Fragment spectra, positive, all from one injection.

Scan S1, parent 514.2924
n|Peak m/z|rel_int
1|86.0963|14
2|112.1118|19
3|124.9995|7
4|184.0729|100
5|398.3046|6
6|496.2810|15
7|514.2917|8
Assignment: Lipid: LPC 18:5 (C26H44NO7P, [M+H]+). Double-bond position and branching are not determined. Elutes at 9.2 min.
Peak assignments: 514.2917 C26H45NO7P+ precursor | 496.2810 C26H43NO6P+ | 184.0729 C5H15NO4P+ | 124.9995 C2H6O4P+ | 112.1118 C7H14N+ | 86.0963 C5H12N+

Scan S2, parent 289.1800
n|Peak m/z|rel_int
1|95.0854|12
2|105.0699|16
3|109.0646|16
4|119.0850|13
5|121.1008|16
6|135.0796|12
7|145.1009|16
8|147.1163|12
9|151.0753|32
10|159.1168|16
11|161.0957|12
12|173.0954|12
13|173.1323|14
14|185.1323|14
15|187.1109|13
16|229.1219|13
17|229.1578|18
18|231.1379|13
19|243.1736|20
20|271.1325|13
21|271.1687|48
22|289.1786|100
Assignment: Ion formula C18H25O3+; adduct and structure open. Elutes at 9.3 min.
Peak assignments: 289.1786 C18H25O3+ precursor | 271.1687 C18H23O2+ | 243.1736 C17H23O+ | 231.1379 C15H19O2+ | 229.1578 C16H21O+ | 229.1219 C15H17O2+ | 187.1109 C13H15O+ | 185.1323 C14H17+ | 173.1323 C13H17+ | 173.0954 C12H13O+ | 161.0957 C11H13O+ | 159.1168 C12H15+ | 151.0753 C9H11O2+ | 147.1163 C11H15+ | 135.0796 C9H11O+ | 119.0850 C9H11+ | 109.0646 C7H9O+ | 105.0699 C8H9+ | 95.0854 C7H11+

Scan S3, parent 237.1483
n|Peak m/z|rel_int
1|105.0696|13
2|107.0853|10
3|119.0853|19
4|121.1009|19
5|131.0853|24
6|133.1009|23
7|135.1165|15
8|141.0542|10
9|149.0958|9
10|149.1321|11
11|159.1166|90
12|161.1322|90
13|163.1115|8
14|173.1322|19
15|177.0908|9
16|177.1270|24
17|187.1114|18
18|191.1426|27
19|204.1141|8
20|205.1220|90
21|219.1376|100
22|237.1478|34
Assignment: Ion C14H21O3+, likely [M+H]+ of C14H20O3; structure open. Elutes at 9.4 min.
Peak assignments: 237.1478 C14H21O3+ precursor | 219.1376 C14H19O2+ | 205.1220 C13H17O2+ | 191.1426 C13H19O+ | 187.1114 C13H15O+ | 177.1270 C12H17O+ | 177.0908 C11H13O2+ | 173.1322 C13H17+ | 163.1115 C11H15O+ | 161.1322 C12H17+ | 159.1166 C12H15+ | 149.1321 C11H17+ | 149.0958 C10H13O+ | 141.0542 C7H9O3+ | 135.1165 C10H15+ | 131.0853 C10H11+ | 119.0853 C9H11+ | 107.0853 C8H11+ | 105.0696 C8H9+

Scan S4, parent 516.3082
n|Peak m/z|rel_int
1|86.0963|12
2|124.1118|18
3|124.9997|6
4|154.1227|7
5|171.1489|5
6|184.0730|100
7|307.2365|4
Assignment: Lipid: LPC 18:4 (C26H46NO7P, [M+H]+). Elutes at 9.4 min.
Peak assignments: 184.0730 C5H15NO4P+ | 154.1227 C9H16NO+ | 124.9997 C2H6O4P+ | 124.1118 C8H14N+ | 86.0963 C5H12N+

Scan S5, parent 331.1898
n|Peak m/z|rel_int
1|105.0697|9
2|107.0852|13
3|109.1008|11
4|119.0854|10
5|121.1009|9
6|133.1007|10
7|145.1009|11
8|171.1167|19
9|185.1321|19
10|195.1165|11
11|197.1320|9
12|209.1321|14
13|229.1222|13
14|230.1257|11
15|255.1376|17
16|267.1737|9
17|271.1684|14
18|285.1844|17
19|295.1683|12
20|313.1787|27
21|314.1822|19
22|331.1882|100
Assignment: Ion formula C20H27O4+; adduct and structure open. Elutes at 9.5 min.
Peak assignments: 331.1882 C20H27O4+ precursor | 313.1787 C20H25O3+ | 295.1683 C20H23O2+ | 285.1844 C19H25O2+ | 271.1684 C18H23O2+ | 267.1737 C19H23O+ | 255.1376 C17H19O2+ | 229.1222 C15H17O2+ | 209.1321 C16H17+ | 197.1320 C15H17+ | 195.1165 C15H15+ | 185.1321 C14H17+ | 171.1167 C13H15+ | 119.0854 C9H11+ | 109.1008 C8H13+ | 107.0852 C8H11+ | 105.0697 C8H9+

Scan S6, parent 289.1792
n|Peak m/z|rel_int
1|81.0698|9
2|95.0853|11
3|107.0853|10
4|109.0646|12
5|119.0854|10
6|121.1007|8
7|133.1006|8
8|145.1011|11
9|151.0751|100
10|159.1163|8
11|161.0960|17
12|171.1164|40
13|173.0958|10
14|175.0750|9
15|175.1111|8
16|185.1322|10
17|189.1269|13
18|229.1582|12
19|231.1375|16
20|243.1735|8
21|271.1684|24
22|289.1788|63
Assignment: Ion formula C18H25O3+; adduct and structure open. Elutes at 9.5 min.
Peak assignments: 289.1788 C18H25O3+ precursor | 271.1684 C18H23O2+ | 243.1735 C17H23O+ | 231.1375 C15H19O2+ | 229.1582 C16H21O+ | 189.1269 C13H17O+ | 185.1322 C14H17+ | 175.1111 C12H15O+ | 175.0750 C11H11O2+ | 173.0958 C12H13O+ | 171.1164 C13H15+ | 161.0960 C11H13O+ | 159.1163 C12H15+ | 151.0751 C9H11O2+ | 119.0854 C9H11+ | 109.0646 C7H9O+ | 107.0853 C8H11+ | 95.0853 C7H11+ | 81.0698 C6H9+

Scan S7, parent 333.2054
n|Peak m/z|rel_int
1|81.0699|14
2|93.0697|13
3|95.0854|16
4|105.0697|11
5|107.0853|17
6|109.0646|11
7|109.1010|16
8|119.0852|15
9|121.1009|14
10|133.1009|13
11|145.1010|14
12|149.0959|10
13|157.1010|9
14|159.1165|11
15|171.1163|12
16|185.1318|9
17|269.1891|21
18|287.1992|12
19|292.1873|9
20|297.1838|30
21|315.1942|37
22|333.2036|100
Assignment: Ion C20H29O4+, likely [M+H]+ of C20H28O4; structure open. Elutes at 9.5 min.
Peak assignments: 333.2036 C20H29O4+ precursor | 315.1942 C20H27O3+ | 297.1838 C20H25O2+ | 287.1992 C19H27O2+ | 269.1891 C19H25O+ | 185.1318 C14H17+ | 171.1163 C13H15+ | 159.1165 C12H15+ | 157.1010 C12H13+ | 149.0959 C10H13O+ | 119.0852 C9H11+ | 109.1010 C8H13+ | 109.0646 C7H9O+ | 107.0853 C8H11+ | 105.0697 C8H9+ | 95.0854 C7H11+ | 93.0697 C7H9+ | 81.0699 C6H9+

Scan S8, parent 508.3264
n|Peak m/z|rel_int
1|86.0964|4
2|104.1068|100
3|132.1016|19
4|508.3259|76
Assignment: Ion formula C28H46NO7+; adduct and structure open. Elutes at 9.6 min.
Peak assignments: 508.3259 C28H46NO7+ precursor | 132.1016 C6H14NO2+ | 104.1068 C5H14NO+

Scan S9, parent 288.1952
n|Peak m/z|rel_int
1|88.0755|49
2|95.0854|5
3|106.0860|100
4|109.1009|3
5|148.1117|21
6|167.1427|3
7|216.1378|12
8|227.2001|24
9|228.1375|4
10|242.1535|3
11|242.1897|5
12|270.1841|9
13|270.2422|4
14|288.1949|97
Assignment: Ion formula C18H26NO2+; adduct and structure open. Elutes at 9.6 min.
Peak assignments: 288.1949 C18H26NO2+ precursor | 270.1841 C18H24NO+ | 242.1897 C17H24N+ | 228.1375 C15H18NO+ | 216.1378 C14H18NO+ | 148.1117 C10H14N+ | 106.0860 C4H12NO2+ | 95.0854 C7H11+ | 88.0755 C4H10NO+

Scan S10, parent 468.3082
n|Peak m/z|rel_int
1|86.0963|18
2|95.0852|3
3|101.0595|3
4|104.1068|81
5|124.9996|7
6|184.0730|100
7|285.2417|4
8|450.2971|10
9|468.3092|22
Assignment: lysophosphatidylcholine; LPC 14:0; C22H46NO7P; [M+H]+. Elutes at 9.7 min.
Peak assignments: 468.3092 C22H47NO7P+ precursor | 450.2971 C22H45NO6P+ | 184.0730 C5H15NO4P+ | 124.9996 C2H6O4P+ | 104.1068 C5H14NO+ | 86.0963 C5H12N+

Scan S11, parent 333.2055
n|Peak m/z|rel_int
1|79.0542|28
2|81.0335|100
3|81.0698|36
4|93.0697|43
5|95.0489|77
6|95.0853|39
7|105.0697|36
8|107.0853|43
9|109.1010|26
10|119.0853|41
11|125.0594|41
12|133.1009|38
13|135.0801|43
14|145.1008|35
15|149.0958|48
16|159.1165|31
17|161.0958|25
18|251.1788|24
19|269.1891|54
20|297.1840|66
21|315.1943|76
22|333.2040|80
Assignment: Ion formula C20H29O4+; adduct and structure open. Elutes at 9.8 min.
Peak assignments: 333.2040 C20H29O4+ precursor | 315.1943 C20H27O3+ | 297.1840 C20H25O2+ | 269.1891 C19H25O+ | 251.1788 C19H23+ | 161.0958 C11H13O+ | 159.1165 C12H15+ | 149.0958 C10H13O+ | 135.0801 C9H11O+ | 125.0594 C7H9O2+ | 119.0853 C9H11+ | 109.1010 C8H13+ | 107.0853 C8H11+ | 105.0697 C8H9+ | 95.0853 C7H11+ | 95.0489 C6H7O+ | 93.0697 C7H9+ | 81.0698 C6H9+ | 81.0335 C5H5O+ | 79.0542 C6H7+

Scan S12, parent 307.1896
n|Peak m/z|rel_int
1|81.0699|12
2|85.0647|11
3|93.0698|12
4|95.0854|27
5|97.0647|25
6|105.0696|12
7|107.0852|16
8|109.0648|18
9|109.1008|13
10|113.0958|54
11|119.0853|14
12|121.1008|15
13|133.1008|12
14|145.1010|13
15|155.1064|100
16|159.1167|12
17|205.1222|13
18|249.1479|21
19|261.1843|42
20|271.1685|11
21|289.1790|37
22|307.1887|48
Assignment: Ion formula C18H27O4+; adduct and structure open. Elutes at 9.8 min.
Peak assignments: 307.1887 C18H27O4+ precursor | 289.1790 C18H25O3+ | 271.1685 C18H23O2+ | 261.1843 C17H25O2+ | 249.1479 C15H21O3+ | 205.1222 C13H17O2+ | 159.1167 C12H15+ | 155.1064 C9H15O2+ | 119.0853 C9H11+ | 113.0958 C7H13O+ | 109.1008 C8H13+ | 109.0648 C7H9O+ | 107.0852 C8H11+ | 105.0696 C8H9+ | 97.0647 C6H9O+ | 95.0854 C7H11+ | 93.0698 C7H9+ | 85.0647 C5H9O+ | 81.0699 C6H9+
